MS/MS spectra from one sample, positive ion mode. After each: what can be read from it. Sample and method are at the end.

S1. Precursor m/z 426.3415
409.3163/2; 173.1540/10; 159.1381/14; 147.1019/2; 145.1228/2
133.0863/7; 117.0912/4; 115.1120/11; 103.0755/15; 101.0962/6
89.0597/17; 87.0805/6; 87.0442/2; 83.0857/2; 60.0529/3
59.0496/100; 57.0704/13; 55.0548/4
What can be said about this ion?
Likely formula C21H44O7 ([M+NH4]+, ion C21H48NO7+). Class: Organooxygen compounds. Estimated probability 0.94. RT = 281 s.
Peaks:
55.0548: C4H7+
57.0704: C4H9+
59.0496: C3H7O+
87.0805: C5H11O+
89.0597: C4H9O2+
101.0962: C6H13O+
103.0755: C5H11O2+
115.1120: C7H15O+
117.0912: C6H13O2+
133.0863: C6H13O3+
159.1381: C9H19O2+
173.1540: C10H21O2+

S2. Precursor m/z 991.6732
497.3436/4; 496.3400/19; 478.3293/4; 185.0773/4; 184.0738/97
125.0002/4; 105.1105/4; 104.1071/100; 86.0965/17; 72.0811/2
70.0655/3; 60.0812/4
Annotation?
The ion is C48H101N2O14P2+. Class: Glycerophospholipids. Estimated probability 0.98. RT = 313 s.
Peaks:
60.0812: C3H10N+
86.0965: C5H12N+
104.1071: C5H14NO+
184.0738: C5H15NO4P+
496.3400: C24H51NO7P+

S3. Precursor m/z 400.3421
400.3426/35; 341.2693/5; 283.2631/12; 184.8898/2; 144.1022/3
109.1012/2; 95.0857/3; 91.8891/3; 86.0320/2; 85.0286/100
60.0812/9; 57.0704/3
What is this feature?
The ion is C23H46NO4+. Estimated probability 1.00. RT = 338 s.
Peaks:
60.0812: C3H10N+
85.0286: C4H5O2+
283.2631: C18H35O2+
341.2693: C20H37O4+ (loss of C3H9N)
400.3426: C23H46NO4+ (precursor)

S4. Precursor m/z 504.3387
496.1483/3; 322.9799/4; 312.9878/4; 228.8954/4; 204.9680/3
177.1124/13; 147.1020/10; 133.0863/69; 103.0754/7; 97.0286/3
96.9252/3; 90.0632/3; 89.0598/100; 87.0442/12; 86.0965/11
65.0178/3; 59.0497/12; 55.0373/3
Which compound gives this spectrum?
Likely formula C22H46O11 ([M+NH4]+, ion C22H50NO11+). Class: Organooxygen compounds. Estimated probability 0.98. RT = 171 s.
Ranked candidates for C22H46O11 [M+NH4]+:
CC(O)COC(C)COCCOCCOCCOCCOCCOCCOCCOCCO (in silico) (0.08)
COCCOCCOCCOCCOCCOCCOCCOCCOCCOCCOC (0.08)
COCCOCCOCCOCCOCCOCCOCCOCCOCCOCCCO (0.03)
something else (0.81)
Peaks:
59.0497: C3H7O+
87.0442: C4H7O2+
89.0598: C4H9O2+
103.0754: C5H11O2+
133.0863: C6H13O3+
147.1020: C7H15O3+
177.1124: C8H17O4+

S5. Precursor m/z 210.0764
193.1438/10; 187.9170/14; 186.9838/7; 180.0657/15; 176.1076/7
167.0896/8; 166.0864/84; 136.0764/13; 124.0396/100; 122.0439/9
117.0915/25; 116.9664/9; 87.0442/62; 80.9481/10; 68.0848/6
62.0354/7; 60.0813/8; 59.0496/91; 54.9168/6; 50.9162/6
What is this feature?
The ion is C10H12NO4+. Estimated probability 0.98. RT = 125 s.
Peaks:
59.0496: C3H7O+
87.0442: C4H7O2+
124.0396: C6H6NO2+ (loss of C4H6O2)
136.0764: C8H10NO+ (loss of C2H2O3)
166.0864: C9H12NO2+ (loss of CO2)
180.0657: C9H10NO3+ (loss of CH2O)

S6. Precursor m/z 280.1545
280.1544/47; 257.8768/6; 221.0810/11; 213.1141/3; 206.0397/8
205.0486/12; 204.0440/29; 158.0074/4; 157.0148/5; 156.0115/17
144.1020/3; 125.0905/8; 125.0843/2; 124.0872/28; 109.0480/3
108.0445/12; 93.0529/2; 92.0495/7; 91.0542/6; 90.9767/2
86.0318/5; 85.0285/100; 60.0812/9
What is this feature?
The ion is C15H22NO4+. Estimated probability 0.99. RT = 137 s.
Peaks:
60.0812: C3H10N+
85.0285: C4H5O2+
91.0542: C7H7+
92.0495: C6H6N+
108.0445: C6H6NO+
221.0810: C12H13O4+ (loss of C3H9N)
280.1544: C15H22NO4+ (precursor)

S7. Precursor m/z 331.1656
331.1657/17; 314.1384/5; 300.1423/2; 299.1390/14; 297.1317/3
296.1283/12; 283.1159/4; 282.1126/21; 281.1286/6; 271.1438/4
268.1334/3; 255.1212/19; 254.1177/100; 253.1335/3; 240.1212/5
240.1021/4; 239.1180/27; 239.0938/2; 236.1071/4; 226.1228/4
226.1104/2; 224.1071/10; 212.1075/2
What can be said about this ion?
Likely formula C18H22N2O4 ([M+H]+, ion C18H23N2O4+). Estimated probability 0.82. RT = 140 s.
Peaks:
224.1071: C15H14NO+
226.1228: C15H16NO+
236.1071: C16H14NO+ (loss of C2H9NO3)
239.1180: C15H15N2O+ (loss of C3H8O3)
240.1021: C15H14NO2+ (loss of C3H9NO2)
254.1177: C16H16NO2+ (loss of C2H7NO2)
281.1286: C17H17N2O2+ (loss of CH6O2)
282.1126: C17H16NO3+ (loss of CH7NO)
296.1283: C18H18NO3+ (loss of H2O + NH3)
299.1390: C17H19N2O3+ (loss of CH4O)
314.1384: C18H20NO4+ (loss of NH3)
331.1657: C18H23N2O4+ (precursor)

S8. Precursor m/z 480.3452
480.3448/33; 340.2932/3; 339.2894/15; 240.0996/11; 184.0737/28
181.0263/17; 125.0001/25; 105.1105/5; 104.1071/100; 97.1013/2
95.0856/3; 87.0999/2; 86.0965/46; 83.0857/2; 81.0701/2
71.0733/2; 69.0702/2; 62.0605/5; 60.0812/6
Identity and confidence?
The ion is C24H51NO6P+. Class: Glycerophospholipids. Estimated probability 1.00. RT = 322 s.
Peaks:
60.0812: C3H10N+
62.0605: C2H8NO+
86.0965: C5H12N+
104.1071: C5H14NO+
125.0001: C2H6O4P+
181.0263: C5H10O5P+
184.0737: C5H15NO4P+
240.0996: C8H19NO5P+
339.2894: C21H39O3+
480.3448: C24H51NO6P+ (precursor)

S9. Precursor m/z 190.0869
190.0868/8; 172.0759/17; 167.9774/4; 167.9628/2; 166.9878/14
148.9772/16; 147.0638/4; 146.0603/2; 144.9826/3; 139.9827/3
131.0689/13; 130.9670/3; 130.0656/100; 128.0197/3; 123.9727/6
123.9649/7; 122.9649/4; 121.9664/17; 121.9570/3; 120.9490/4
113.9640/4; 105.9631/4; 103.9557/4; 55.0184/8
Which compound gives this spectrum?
Likely formula C11H11NO2 ([M+H]+, ion C11H12NO2+). Estimated probability 0.90. RT = 208 s.
Ranked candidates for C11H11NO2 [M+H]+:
Indole-3-propionic acid, O=C(O)CCc1c[nH]c2ccccc12 (0.38)
something else (0.62)
Peaks:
55.0184: C3H3O+
130.0656: C9H8N+ (loss of C2H4O2)
172.0759: C11H10NO+ (loss of H2O)
190.0868: C11H12NO2+ (precursor)

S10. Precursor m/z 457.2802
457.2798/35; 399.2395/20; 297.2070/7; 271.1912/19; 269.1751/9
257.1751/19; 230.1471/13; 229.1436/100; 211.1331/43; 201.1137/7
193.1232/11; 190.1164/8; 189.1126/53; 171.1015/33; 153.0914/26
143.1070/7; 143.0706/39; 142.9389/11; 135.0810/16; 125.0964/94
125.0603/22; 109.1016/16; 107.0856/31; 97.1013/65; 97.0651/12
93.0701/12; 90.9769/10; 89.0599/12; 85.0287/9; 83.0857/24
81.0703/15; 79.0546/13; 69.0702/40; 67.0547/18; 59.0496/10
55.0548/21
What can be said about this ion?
The ion is C24H41O8+. Estimated probability 0.94. RT = 284 s.
Peaks:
55.0548: C4H7+
59.0496: C3H7O+
67.0547: C5H7+
69.0702: C5H9+
79.0546: C6H7+
81.0703: C6H9+
83.0857: C6H11+
85.0287: C4H5O2+
89.0599: C4H9O2+
93.0701: C7H9+
97.0651: C6H9O+
97.1013: C7H13+
107.0856: C8H11+
109.1016: C8H13+
125.0603: C7H9O2+
125.0964: C8H13O+
135.0810: C9H11O+
143.0706: C7H11O3+
143.1070: C8H15O2+
153.0914: C9H13O2+
171.1015: C9H15O3+
189.1126: C9H17O4+
193.1232: C12H17O2+
211.1331: C12H19O3+
229.1436: C12H21O4+
257.1751: C14H25O4+
269.1751: C15H25O4+
271.1912: C15H27O4+
297.2070: C17H29O4+
399.2395: C21H35O7+ (loss of C3H6O)
457.2798: C24H41O8+ (precursor)

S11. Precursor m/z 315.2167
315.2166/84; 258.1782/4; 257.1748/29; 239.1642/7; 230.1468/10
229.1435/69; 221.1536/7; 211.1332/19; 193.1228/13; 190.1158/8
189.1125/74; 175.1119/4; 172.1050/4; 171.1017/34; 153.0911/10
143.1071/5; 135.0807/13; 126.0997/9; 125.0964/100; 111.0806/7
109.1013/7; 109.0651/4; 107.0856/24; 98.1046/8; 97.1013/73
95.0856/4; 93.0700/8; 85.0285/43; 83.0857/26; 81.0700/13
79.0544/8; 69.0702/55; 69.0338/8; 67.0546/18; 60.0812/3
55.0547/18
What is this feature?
Ion formula probably C17H31O5+. Estimated probability 0.59. RT = 246 s.
Peaks:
55.0547: C4H7+
67.0546: C5H7+
69.0338: C4H5O+
69.0702: C5H9+
79.0544: C6H7+
81.0700: C6H9+
83.0857: C6H11+
85.0285: C4H5O2+
93.0700: C7H9+
95.0856: C7H11+
97.1013: C7H13+
107.0856: C8H11+
109.0651: C7H9O+
109.1013: C8H13+
111.0806: C7H11O+
125.0964: C8H13O+
135.0807: C9H11O+
143.1071: C8H15O2+
153.0911: C9H13O2+
171.1017: C9H15O3+
189.1125: C9H17O4+
211.1332: C12H19O3+
221.1536: C14H21O2+ (loss of C3H10O3)
229.1435: C12H21O4+ (loss of C5H10O)
239.1642: C14H23O3+ (loss of C3H8O2)
257.1748: C14H25O4+ (loss of C3H6O)
315.2166: C17H31O5+ (precursor)

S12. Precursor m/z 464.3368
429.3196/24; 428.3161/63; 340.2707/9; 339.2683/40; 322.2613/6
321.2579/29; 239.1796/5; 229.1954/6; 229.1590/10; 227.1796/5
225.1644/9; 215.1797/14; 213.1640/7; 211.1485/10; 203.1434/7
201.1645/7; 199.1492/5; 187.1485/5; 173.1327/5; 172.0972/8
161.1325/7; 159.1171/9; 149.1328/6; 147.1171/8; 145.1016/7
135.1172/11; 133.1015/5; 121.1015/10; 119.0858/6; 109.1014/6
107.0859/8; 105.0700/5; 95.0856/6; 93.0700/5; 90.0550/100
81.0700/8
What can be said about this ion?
Level 2: Ala-DCA | C27H45NO5 | [M+H]+ | CC(NC(=O)CCC(C)C1CCC2C3CCC4CC(O)CCC4(C)C3CC(O)C12C)C(=O)O Alternative with the same formula: Alanine conjugated chenodeoxycholic acid (CC(NC(=O)CCC(C)C1CCC2C3C(O)CC4CC(O)CCC4(C)C3CCC12C)C(=O)O). RT = 285 s.
Peaks:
81.0700: C6H9+
90.0550: C3H8NO2+
93.0700: C7H9+
95.0856: C7H11+
105.0700: C8H9+
107.0859: C8H11+
109.1014: C8H13+
119.0858: C9H11+
121.1015: C9H13+
133.1015: C10H13+
135.1172: C10H15+
145.1016: C11H13+
147.1171: C11H15+
149.1328: C11H17+
159.1171: C12H15+
161.1325: C12H17+
172.0972: C8H14NO3+
173.1327: C13H17+
187.1485: C14H19+
199.1492: C15H19+
201.1645: C15H21+
203.1434: C14H19O+
211.1485: C16H19+
213.1640: C16H21+
215.1797: C16H23+
225.1644: C17H21+
227.1796: C17H23+
229.1590: C16H21O+
229.1954: C17H25+
239.1796: C18H23+
321.2579: C24H33+
339.2683: C24H35O+
428.3161: C27H42NO3+ (loss of 2 H2O)

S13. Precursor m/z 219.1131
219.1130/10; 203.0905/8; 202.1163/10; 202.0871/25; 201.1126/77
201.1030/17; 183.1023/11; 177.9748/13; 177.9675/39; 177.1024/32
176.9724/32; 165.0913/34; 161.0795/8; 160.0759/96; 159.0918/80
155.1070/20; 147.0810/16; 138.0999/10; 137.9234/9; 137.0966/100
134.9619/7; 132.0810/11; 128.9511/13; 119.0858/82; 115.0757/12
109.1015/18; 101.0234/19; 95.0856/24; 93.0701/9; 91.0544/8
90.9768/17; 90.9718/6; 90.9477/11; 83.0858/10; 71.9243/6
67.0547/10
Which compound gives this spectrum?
Likely formula C12H14N2O2 ([M+H]+, ion C12H15N2O2+). Class: Indoles and derivatives. Estimated probability 0.94. RT = 145 s.
Ranked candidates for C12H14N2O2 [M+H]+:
N-Acetylserotonin, CC(=O)NCCc1c[nH]c2ccc(O)cc12 (0.22)
CC(=O)N1c2ccccc2C2(O)CCNC12 (0.05)
N-[2-(2-oxo-1,3-dihydroindol-3-yl)ethyl]acetamide, CC(=O)NCCC1C(=O)Nc2ccccc21 (0.05)
3a-acetoxyl-1,2,3,3a,8,8a-hexahydropyrrolo-[2,3-b]indol, CC(=O)OC12CCNC1Nc1ccccc12 (0.04)
something else (0.64)
Peaks:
67.0547: C5H7+
83.0858: C6H11+
91.0544: C7H7+
93.0701: C7H9+
95.0856: C7H11+
109.1015: C8H13+
115.0757: C6H11O2+
119.0858: C9H11+
132.0810: C9H10N+ (loss of C3H5NO2)
137.0966: C9H13O+ (loss of C3H2N2O)
147.0810: C10H11O+ (loss of C2H4N2O)
159.0918: C10H11N2+ (loss of C2H4O2)
160.0759: C10H10NO+ (loss of C2H5NO)
165.0913: C10H13O2+ (loss of C2H2N2)
177.1024: C10H13N2O+ (loss of C2H2O)
201.1030: C12H13N2O+ (loss of H2O)
202.0871: C12H12NO2+ (loss of NH3)
219.1130: C12H15N2O2+ (precursor)

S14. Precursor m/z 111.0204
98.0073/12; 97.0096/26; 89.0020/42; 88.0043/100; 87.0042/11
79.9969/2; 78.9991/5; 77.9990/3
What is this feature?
No annotation. RT = 276 s

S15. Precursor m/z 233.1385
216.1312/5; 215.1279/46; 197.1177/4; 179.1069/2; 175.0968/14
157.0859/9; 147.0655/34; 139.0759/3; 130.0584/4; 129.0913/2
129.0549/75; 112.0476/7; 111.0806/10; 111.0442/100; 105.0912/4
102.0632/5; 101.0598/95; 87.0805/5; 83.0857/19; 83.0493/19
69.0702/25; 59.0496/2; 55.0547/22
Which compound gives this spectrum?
Likely formula C11H20O5 ([M+H]+, ion C11H21O5+). Class: Hydroxy acids and derivatives. Estimated probability 0.99. RT = 180 s.
Ranked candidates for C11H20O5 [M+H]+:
neopentyl glycol adipate, CC(C)(CO)COC(=O)CCCCC(=O)O (0.50)
6-(3-hydroxypentoxy)-6-oxohexanoic acid, CCC(O)CCOC(=O)CCCCC(=O)O (0.04)
something else (0.46)
Peaks:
55.0547: C4H7+
69.0702: C5H9+
83.0493: C5H7O+
83.0857: C6H11+
87.0805: C5H11O+
101.0598: C5H9O2+
111.0442: C6H7O2+
111.0806: C7H11O+
129.0549: C6H9O3+
147.0655: C6H11O4+ (loss of C5H10O)
157.0859: C8H13O3+ (loss of C3H8O2)
175.0968: C8H15O4+ (loss of C3H6O)
197.1177: C11H17O3+ (loss of 2 H2O)
215.1279: C11H19O4+ (loss of H2O)

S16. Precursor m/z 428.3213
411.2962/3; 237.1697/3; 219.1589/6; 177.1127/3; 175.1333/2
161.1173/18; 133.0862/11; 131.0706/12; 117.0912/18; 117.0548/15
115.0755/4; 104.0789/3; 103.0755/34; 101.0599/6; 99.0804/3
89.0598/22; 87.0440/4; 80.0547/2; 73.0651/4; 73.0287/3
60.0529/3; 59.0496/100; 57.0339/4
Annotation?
Likely formula C20H42O8 ([M+NH4]+, ion C20H46NO8+). Class: Organooxygen compounds. Estimated probability 0.93. RT = 205 s.
Ranked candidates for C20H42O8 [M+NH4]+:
CC(O)COC(C)COC(C)COC(C)COC(C)COC(C)COCCO (in silico) (0.13)
CC(CO)OCC(C)OCC(C)OCC(C)OCC(C)OCC(C)OCCO (in silico) (0.04)
something else (0.83)
Peaks:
57.0339: C3H5O+
59.0496: C3H7O+
73.0651: C4H9O+
89.0598: C4H9O2+
101.0599: C5H9O2+
103.0755: C5H11O2+
117.0548: C5H9O3+
117.0912: C6H13O2+
131.0706: C6H11O3+
133.0862: C6H13O3+
161.1173: C8H17O3+
219.1589: C11H23O4+

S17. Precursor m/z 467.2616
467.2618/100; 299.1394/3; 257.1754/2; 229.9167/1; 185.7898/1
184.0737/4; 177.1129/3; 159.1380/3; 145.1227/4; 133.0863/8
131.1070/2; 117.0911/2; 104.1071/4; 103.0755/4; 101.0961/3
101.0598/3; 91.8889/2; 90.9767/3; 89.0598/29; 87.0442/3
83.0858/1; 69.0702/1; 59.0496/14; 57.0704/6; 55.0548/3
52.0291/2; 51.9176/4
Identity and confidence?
Likely formula C23H40O8 ([M+Na]+, ion C23H40NaO8+). Estimated probability 0.90. RT = 296 s.
Peaks:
55.0548: C4H7+
57.0704: C4H9+
59.0496: C3H7O+
69.0702: C5H9+
83.0858: C6H11+
87.0442: C4H7O2+
89.0598: C4H9O2+
101.0598: C5H9O2+
101.0961: C6H13O+
103.0755: C5H11O2+
117.0911: C6H13O2+
131.1070: C7H15O2+
133.0863: C6H13O3+
145.1227: C8H17O2+
159.1380: C9H19O2+
177.1129: C8H17O4+
184.0737: C9H12O4+•
257.1754: C14H25O4+
467.2618: C23H40NaO8+ (precursor)

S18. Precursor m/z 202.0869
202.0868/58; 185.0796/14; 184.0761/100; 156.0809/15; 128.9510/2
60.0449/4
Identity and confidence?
C12H12NO2+ fits the precursor and fragments; [M+H]+ of C12H11NO2. Structure not assigned. RT = 57 s.
Peaks:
156.0809: C11H10N+ (loss of CH2O2)
184.0761: C12H10NO+ (loss of H2O)
202.0868: C12H12NO2+ (precursor)

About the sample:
Sample origin: Homo sapiens
Mass spectrometer: Q Exactive
Study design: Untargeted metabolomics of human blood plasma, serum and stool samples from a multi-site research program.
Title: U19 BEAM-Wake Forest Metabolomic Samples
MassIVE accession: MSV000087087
